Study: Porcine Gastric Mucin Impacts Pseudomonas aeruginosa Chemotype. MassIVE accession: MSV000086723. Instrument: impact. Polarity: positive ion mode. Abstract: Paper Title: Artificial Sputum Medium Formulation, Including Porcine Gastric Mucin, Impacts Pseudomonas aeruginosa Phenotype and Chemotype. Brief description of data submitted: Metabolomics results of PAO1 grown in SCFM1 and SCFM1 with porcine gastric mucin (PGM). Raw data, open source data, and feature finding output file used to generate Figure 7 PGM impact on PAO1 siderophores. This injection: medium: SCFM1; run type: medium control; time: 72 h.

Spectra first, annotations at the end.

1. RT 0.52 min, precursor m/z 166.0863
103.0536=100 (C8H7+ (CH5NO2 lost)), 120.0802=57 (C8H10N+ phenylalanine immonium), 77.0375=28 (C6H5+ phenyl), 91.0533=14 (C7H7+ benzyl/tropylium), 104.0565=8, 93.0687=7 (C7H9+ (*Cc1ccccc1)), 79.0531=6 (C6H7+ (*c1ccccc1)), 121.0832=5
2. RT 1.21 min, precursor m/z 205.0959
118.0638=100 (C8H8N+ (C3H5NO2 lost)), 143.0724=62 (C10H9N+•), 115.0539=39 (C9H7+ (C2H6N2O2 lost)), 146.0597=36 (C9H8NO+ (C2H5NO lost)), 132.0797=30 (C9H10N+ (C2H3NO2 lost)), 117.0567=26 (C8H7N+•), 130.0652=24 (C9H8N+ (C2H5NO2 lost)), 84.9591=24, 91.0542=19 (C7H7+), 170.0583=10 (C11H8NO+ (H2O + NH3 lost)), 141.0589=7, 128.0617=6, 159.0905=6 (C10H11N2+ (CH2O2 lost)), 147.0412=4
3. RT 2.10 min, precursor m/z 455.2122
215.1376=100 (C10H19N2O3+), 70.0644=13 (C4H8N+), 216.1396=13, 169.1321=9 (C9H17N2O+), 167.0794=8, 195.0755=6 (C9H11N2O3+), 213.0848=5 (C9H13N2O4+), 338.1266=4
4. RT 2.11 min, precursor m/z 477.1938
477.1942=100 (precursor), 378.1259=72, 237.1190=53, 138.0529=28, 263.0615=24, 243.1386=14, 233.1281=13, 360.1227=11, 441.3324=9, 281.0740=7, 110.0744=7, 366.0263=7, 195.1081=6 (C5H15N4O4+), 344.1602=6 (C18H22N3O4+), 354.0541=6, 201.1316=6 (C6H18N4NaO2+), 294.1350=6, 347.0662=6, 126.0566=5, 173.0486=5, 188.0531=5, 95.0828=5
5. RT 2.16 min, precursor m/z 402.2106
202.1070=100 (C9H16NO4+), 145.0488=34 (C6H9O4+), 123.1152=13 (C9H15+), 136.0624=13, 402.2144=11 (precursor), 203.1097=11, 102.0892=7, 84.0811=7 (C5H10N+), 95.0840=5 (C7H11+), 162.0767=5, 115.9568=5

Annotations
1 (166.0863): Level 2: Phenylalanine | C9H11NO2 | [M+H]+ | O=C(O)C(N)Cc1ccccc1
2 (205.0959): Ion C11H13N2O2+, likely [M+H]+ of C11H12N2O2; structure open. (p = 0.95).
Ranked candidates for C11H12N2O2 [M+H]+: Tryptophan, NC(Cc1c[nH]c2ccccc12)C(=O)O 30%; other 70%
3 (455.2122): Ion C20H31N4O8+, likely [M+H]+ of C20H30N4O8; structure open.
Ranked candidates for C20H30N4O8 [M+H]+: CC(C)C(NC(=O)C1CCCN1C(=O)C(CCC(=O)O)NC(=O)C1CCC(=O)N1)C(=O)O (in silico) 22%; other 78%
4 (477.1938): Ion C20H30N4NaO8+, likely [M+Na]+ of C20H30N4O8; structure open. Likely class: Polypeptides. Another ion of the same compound would help confirm this.
5 (402.2106): Ion C19H32NO8+, likely [M+H]+ of C19H31NO8; structure open.
Ranked candidates for C19H31NO8 [M+H]+: CC1(C)CC(OC(=O)CCC(=O)O)CC(C)(C)N1CCOC(=O)CCC(=O)O (in silico) 22%; other 78%
